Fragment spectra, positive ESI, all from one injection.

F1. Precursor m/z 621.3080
621.307 | 100 = C33H51O7P2+ precursor / 509.185 | 50 = C25H35O7P2+ / 565.248 | 32 = C29H43O7P2+ / 453.123 | 17 = C21H27O7P2+ / 335.178 | 12 / 279.115 | 12 / 223.052 | 11 = C11H12O3P+ / 271.206 | 8 = C19H27O+ / 433.154 | 5 = C19H31O7P2+ / 397.060 | 4 = C17H19O7P2+ / 215.143 | 3 = C15H19O+ / 241.062 | 2 / 297.125 | 2
ID: C33H51O7P2+; most likely C33H50O7P2 as [M+H]+. No structure assigned. Class: Benzene and substituted derivatives. Observed at 285 s.
Possible structures for C33H50O7P2 [M+H]+ (probability): CC(C)(C)c1ccc(OP2OCC3(CO2)COP(=O)(Oc2ccc(C(C)(C)C)cc2C(C)(C)C)OC3)c(C(C)(C)C)c1 (0.30) | CC(C)(C)c1ccc(OP2(=O)OCC3(CO2)COP(=O)(c2ccc(C(C)(C)C)cc2C(C)(C)C)OC3)c(C(C)(C)C)c1 (in silico) (0.04) | none of these (0.66)

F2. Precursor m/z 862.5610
862.555 | 100 = C48H81NO10P+ precursor / 387.288 | 85 = C25H39O3+ / 363.290 | 83 = C23H39O3+ / 845.527 | 81 = C48H78O10P+ / 385.273 | 77 / 361.273 | 74 = C23H37O3+ / 827.523 | 65 = C48H76O9P+ / 809.512 | 64 = C48H74O8P+ / 673.526 | 14 / 802.271 | 13 / 802.301 | 7 / 809.467 | 7 / 293.224 | 5 / 644.292 | 4 / 269.226 | 4 = C20H29+ / 311.233 | 3 / 345.275 | 3 / 845.302 | 3 / 242.284 | 3 / 621.310 | 3
ID: C48H81NO10P+; most likely C48H77O10P as [M+NH4]+. No structure assigned. Observed at 287 s.

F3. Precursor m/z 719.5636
719.565 | 100 = C39H80N2O7P+ precursor / 184.073 | 50 = C5H15NO4P+ / 465.344 | 24 = C23H50N2O5P+ / 701.560 | 7 = C39H78N2O6P+ / 447.332 | 2
ID: C39H80N2O7P+; most likely C39H79N2O7P as [M+H]+. No structure assigned. Observed at 297 s.

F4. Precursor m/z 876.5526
599.502 | 100 = C39H67O4+ / 876.558 | 19 = C45H83NO13P+ precursor / 413.265 | 11 / 859.535 | 10 = C45H80O13P+ / 414.268 | 10 = C18H40NO9+ / 313.273 | 6 = C19H37O3+ / 859.505 | 3
ID: Level 3: PI 36:4 | C45H79O13P | [M+NH4]+. Only the total of carbons and double bonds is known. Observed at 307 s.

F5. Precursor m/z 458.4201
458.418 | 100 = C27H56NO4+ precursor / 325.309 | 15 = C21H41O2+ / 174.149 | 13 = C9H20NO2+ / 156.138 | 3 = C9H18NO+ / 398.296 | 1 / 98.098 | 1 = C6H12N+ / 71.087 | 1 / 441.382 | 1 / 440.403 | 1 / 116.106 | 1
ID: C27H56NO4+; most likely C27H55NO4 as [M+H]+. No structure assigned. Class: Fatty Acyls. Observed at 311 s.
Possible structures for C27H55NO4 [M+H]+ (probability): CCCCCCCCCCCCCCCCCC(=O)OC(C)CN(CC(C)O)CC(C)O (in silico) (0.10) | none of these (0.90)

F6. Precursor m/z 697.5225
697.521 | 100 = C37H75N2NaO6P+ precursor / 638.449 | 41 = C34H66NNaO6P+ / 514.457 | 26
ID: Lipid SM 32:1;O2 (C37H75N2O6P, [M+Na]+); chains and positions are not fixed. Observed at 312 s.

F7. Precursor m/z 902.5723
625.515 | 100 / 902.568 | 20 = C47H85NO13P+ precursor / 885.545 | 18 = C47H82O13P+ / 339.289 | 6 = C21H39O3+
ID: C47H85NO13P+; most likely C47H81O13P as [M+NH4]+. No structure assigned. Class: Glycerophospholipids. Observed at 312 s.

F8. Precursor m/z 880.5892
603.532 | 100 / 863.607 | 38 / 880.589 | 20 = C45H87NO13P+ precursor / 845.619 | 19 / 521.511 | 9 / 520.506 | 4 = C34H66NO2+
ID: Lipid: PI 36:2 (C45H83O13P, [M+NH4]+). Observed at 348 s.

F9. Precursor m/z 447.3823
447.382 | 100 = C29H51O3+ precursor / 165.091 | 67 = C10H13O2+ / 429.371 | 55 = C29H49O2+ / 166.094 | 18 / 430.376 | 14 / 135.081 | 7 = C9H11O+ / 163.076 | 7 = C10H11O2+ / 149.023 | 4 / 401.377 | 4 = C28H49O+ / 205.121 | 3 = C13H17O2+ / 181.086 | 3 = C10H13O3+ / 177.092 | 2 / 137.095 | 2 / 401.345 | 2 / 383.366 | 2
ID: Ion formula C29H51O3+; adduct and structure open. Class: Prenol lipids. Observed at 348 s.

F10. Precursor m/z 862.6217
862.619 | 100 = C46H88NO13+ precursor / 520.508 | 81 = C34H66NO2+ / 844.615 | 80 / 264.269 | 23 = C18H34N+ / 538.518 | 13 = C34H68NO3+ / 502.499 | 9 = C34H64NO+ / 802.542 | 3 / 682.567 | 3 = C40H76NO7+ / 504.510 | 3 / 282.281 | 2 = C18H36NO+
ID: Hex2Cer 18:1;O2/16:0, C46H87NO13, [M+H]+ (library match). Double-bond positions are not determined. Compound class: dihexosylceramide. Observed at 350 s.

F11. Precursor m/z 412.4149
412.414 | 100 = C26H54NO2+ precursor / 212.238 | 30 = C14H30N+ / 227.201 | 20 = C14H27O2+ / 395.387 | 12 = C26H51O2+ / 230.253 | 6
ID: C26H54NO2+; most likely C26H53NO2 as [M+H]+. No structure assigned. Class: Fatty Acyls. Observed at 351 s.
Possible structures for C26H53NO2 [M+H]+ (probability): CCCCCCCCCCCCNCCOC(=O)CCCCCCCCCCC (in silico) (0.14) | none of these (0.86)

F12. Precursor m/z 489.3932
489.390 | 100 = C31H53O4+ precursor / 429.371 | 71 = C29H49O2+ / 177.090 | 23 = C11H13O2+ / 165.090 | 8 = C10H13O2+ / 131.088 | 7 / 149.096 | 6 = C10H13O+ / 401.367 | 5 / 275.192 | 4 / 373.308 | 4 = C25H41O2+ / 472.326 | 4 / 205.119 | 3 / 191.142 | 3 = C13H19O+ / 207.145 | 3 / 401.336 | 3 / 383.370 | 3 / 233.155 | 3 / 137.098 | 3 / 219.142 | 3 / 373.289 | 2 / 359.300 | 2 / 247.170 | 2 / 345.283 | 2 / 221.159 | 2
ID: Ion formula C31H53O4+; adduct and structure open. Observed at 351 s.

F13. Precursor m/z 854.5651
854.566 | 100 = C50H81NO8P+ precursor / 391.285 | 25 = C24H39O4+ / 184.074 | 15 / 429.375 | 8 = C29H49O2+ / 149.024 | 5 = C8H5O3+ / 470.369 | 3 / 836.616 | 2 / 279.161 | 2 = C16H23O4+ / 469.363 | 2 / 408.310 | 1 = C24H42NO4+ / 851.825 | 1 / 795.474 | 1 / 447.382 | 1 / 671.479 | 1
ID: Lipid: PC 42:10 (C50H80NO8P, [M+H]+). Observed at 352 s.

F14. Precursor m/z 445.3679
445.368 | 100 = C29H49O3+ precursor / 428.366 | 39 / 139.075 | 11 = C8H11O2+ / 307.298 | 10 = C21H39O+ / 417.374 | 10 = C28H49O2+ / 427.359 | 8 = C29H47O2+ / 165.091 | 8 = C10H13O2+ / 289.287 | 6 = C21H37+ / 385.348 | 6 = C27H45O+ / 203.108 | 4 = C13H15O2+ / 193.085 | 4 = C11H13O3+ / 399.363 | 4 = C28H47O+ / 217.121 | 3 = C14H17O2+ / 185.116 | 3 = C10H17O3+ / 403.357 | 3 = C27H47O2+ / 151.075 | 3 = C9H11O2+ / 149.134 | 2 = C11H17+ / 163.147 | 2 = C12H19+ / 277.217 | 2 = C18H29O2+ / 165.052 | 2 / 97.102 | 2 = C7H13+ / 137.060 | 2 = C8H9O2+ / 83.086 | 2 = C6H11+ / 347.250 | 2 / 69.072 | 2 / 135.118 | 2 = C10H15+ / 205.123 | 2 / 186.121 | 2 / 111.118 | 2 / 95.085 | 2 / 409.339 | 1 / 231.136 | 1 / 57.072 | 1 / 81.071 | 1 / 71.088 | 1 / 177.089 | 1
ID: Ion formula C29H49O3+; adduct and structure open. Observed at 354 s.

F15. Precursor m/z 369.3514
369.352 | 100 = C27H45+ precursor / 147.117 | 14 = C11H15+ / 161.133 | 12 = C12H17+ / 135.117 | 7 = C10H15+ / 175.149 | 6 = C13H19+ / 243.211 | 4 = C18H27+ / 215.180 | 4 = C16H23+ / 133.101 | 4 = C10H13+ / 149.133 | 4 = C11H17+ / 109.102 | 4 = C8H13+ / 119.086 | 4 = C9H11+ / 95.087 | 4 = C7H11+ / 81.071 | 4 = C6H9+ / 259.243 | 4 = C19H31+ / 189.164 | 3 = C14H21+ / 287.274 | 3 = C21H35+ / 121.102 | 3 = C9H13+ / 257.227 | 3 = C19H29+ / 203.180 | 3 = C15H23+ / 233.228 | 3 = C17H29+ / 123.117 | 2 = C9H15+ / 201.164 | 2 = C15H21+ / 229.195 | 2 = C17H25+ / 105.071 | 2 = C8H9+ / 273.258 | 2 = C20H33+ / 107.087 | 2 = C8H11+ / 159.117 | 2 = C12H15+ / 163.149 | 2 = C12H19+ / 93.071 | 2 = C7H9+ / 217.195 | 2 = C16H25+ / 219.211 | 2 = C16H27+ / 83.087 | 2 = C6H11+ / 247.242 | 2 = C18H31+ / 187.149 | 2 = C14H19+ / 67.056 | 1 / 145.102 | 1 = C11H13+
ID: Ion formula C27H45+; adduct and structure open. Observed at 360 s.

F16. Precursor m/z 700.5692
682.559 | 100 = C40H76NO7+ / 520.508 | 56 = C34H66NO2+ / 264.269 | 41 = C18H34N+ / 700.569 | 35 = C40H78NO8+ precursor / 502.498 | 16 = C34H64NO+ / 538.519 | 9 = C34H68NO3+ / 282.280 | 6 = C18H36NO+ / 252.269 | 4 = C17H34N+ / 504.512 | 4 / 490.499 | 3
ID: Level 3: HexCer 18:1;O2/16:0 | C40H77NO8 | [M+H]+. Observed at 367 s.

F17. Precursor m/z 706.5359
184.073 | 100 = C5H15NO4P+ / 185.077 | 24 / 125.000 | 4 = C2H6O4P+ / 704.322 | 3
ID: Level 3: PC 30:0 | C38H76NO8P | [M+H]+. Observed at 374 s.

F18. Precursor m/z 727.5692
727.568 | 100 = C39H81N2NaO6P+ precursor / 668.496 | 32 = C36H72NNaO6P+ / 544.505 | 15 / 522.523 | 1 / 146.982 | 1
ID: C39H81N2NaO6P+; most likely C39H81N2O6P as [M+Na]+. No structure assigned. Class: Sphingolipids. Observed at 377 s.

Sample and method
Species: Homo sapiens
Study design: Lipidomics of retinal exudates in Coats disease, comparing subretinal fluid and cyst/blood-derived material with plasma from patients and a control. Pooled plasma, lipid standards and experiment pools serve as quality and reference samples.
Clinical group: Coats disease
Title: Metabolomics Workbench ST000669 - GNPS - Characterization of Retinal Exudates in Coats Disease - lipid profile
